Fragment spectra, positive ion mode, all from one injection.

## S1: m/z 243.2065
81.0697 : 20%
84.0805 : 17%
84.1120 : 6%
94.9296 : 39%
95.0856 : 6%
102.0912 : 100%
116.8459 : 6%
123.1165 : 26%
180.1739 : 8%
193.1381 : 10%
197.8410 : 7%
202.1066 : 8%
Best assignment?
Composition C13H27N2O2+; not identified further. This ion alone may not settle the call. Retention time: 0.6 min.
Fragment ions: 180.1739 = C12H22N+ | 123.1165 = C9H15+ | 102.0912 = C5H12NO+ | 95.0856 = C7H11+ | 84.0805 = C5H10N+ | 81.0697 = C6H9+

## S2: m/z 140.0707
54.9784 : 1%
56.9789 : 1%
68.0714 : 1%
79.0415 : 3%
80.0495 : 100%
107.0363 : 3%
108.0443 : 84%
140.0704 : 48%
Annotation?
Composition C7H10NO2+; not identified further. Retention time: 0.6 min.
Fragment ions: 140.0704 = C7H10NO2+ (precursor) | 108.0443 = C6H6NO+ | 80.0495 = C5H6N+

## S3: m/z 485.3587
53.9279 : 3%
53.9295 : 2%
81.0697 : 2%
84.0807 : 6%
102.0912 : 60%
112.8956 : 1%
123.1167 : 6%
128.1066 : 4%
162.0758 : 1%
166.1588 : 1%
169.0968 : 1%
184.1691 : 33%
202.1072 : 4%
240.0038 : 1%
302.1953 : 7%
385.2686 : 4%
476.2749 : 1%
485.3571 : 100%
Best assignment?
Ion C26H49N2O6+, likely [M+H]+ of C26H48N2O6; structure open. Retention time: 0.6 min.
Structure candidates for C26H48N2O6 [M+H]+, most likely first: CC1(C)CC(OC(=O)CCC(=O)OC2CC(C)(C)N(CCO)C(C)(C)C2)CC(C)(C)N1CCO: 0.49 | CCON1C(C)(C)CC(OC(=O)CCC(=O)OC2CC(C)(C)N(OCC)C(C)(C)C2)CC1(C)C: 0.05 | something else: 0.46
Fragment ions: 485.3571 = C26H49N2O6+ (precursor) | 385.2686 = C20H37N2O5+ | 302.1953 = C15H28NO5+ | 202.1072 = C9H16NO4+ | 184.1691 = C11H22NO+ | 128.1066 = C7H14NO+ | 123.1167 = C9H15+ | 102.0912 = C5H12NO+ | 84.0807 = C5H10N+

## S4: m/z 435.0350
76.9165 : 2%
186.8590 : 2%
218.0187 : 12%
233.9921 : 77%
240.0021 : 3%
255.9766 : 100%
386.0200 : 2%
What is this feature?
Unassigned. Retention time: 0.7 min.

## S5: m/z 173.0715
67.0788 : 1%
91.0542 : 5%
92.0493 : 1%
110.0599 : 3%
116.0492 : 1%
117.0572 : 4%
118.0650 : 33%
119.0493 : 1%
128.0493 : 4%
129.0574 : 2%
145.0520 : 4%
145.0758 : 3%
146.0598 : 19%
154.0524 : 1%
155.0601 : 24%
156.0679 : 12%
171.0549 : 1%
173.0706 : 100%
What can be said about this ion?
Ion C10H9N2O+, likely [M+H]+ of C10H8N2O; structure open. Retention time: 0.7 min.
Fragment ions: 173.0706 = C10H9N2O+ (precursor) | 156.0679 = C10H8N2+• | 155.0601 = C10H7N2+ | 146.0598 = C9H8NO+ | 145.0758 = C9H9N2+ | 145.0520 = C9H7NO+• | 128.0493 = C9H6N+ | 118.0650 = C8H8N+ | 117.0572 = C8H7N+• | 91.0542 = C7H7+

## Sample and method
MS platform: Thermo Fusion
Sample metadata: material: metabolite standards; run type: standard; method: positive ion mode
Project: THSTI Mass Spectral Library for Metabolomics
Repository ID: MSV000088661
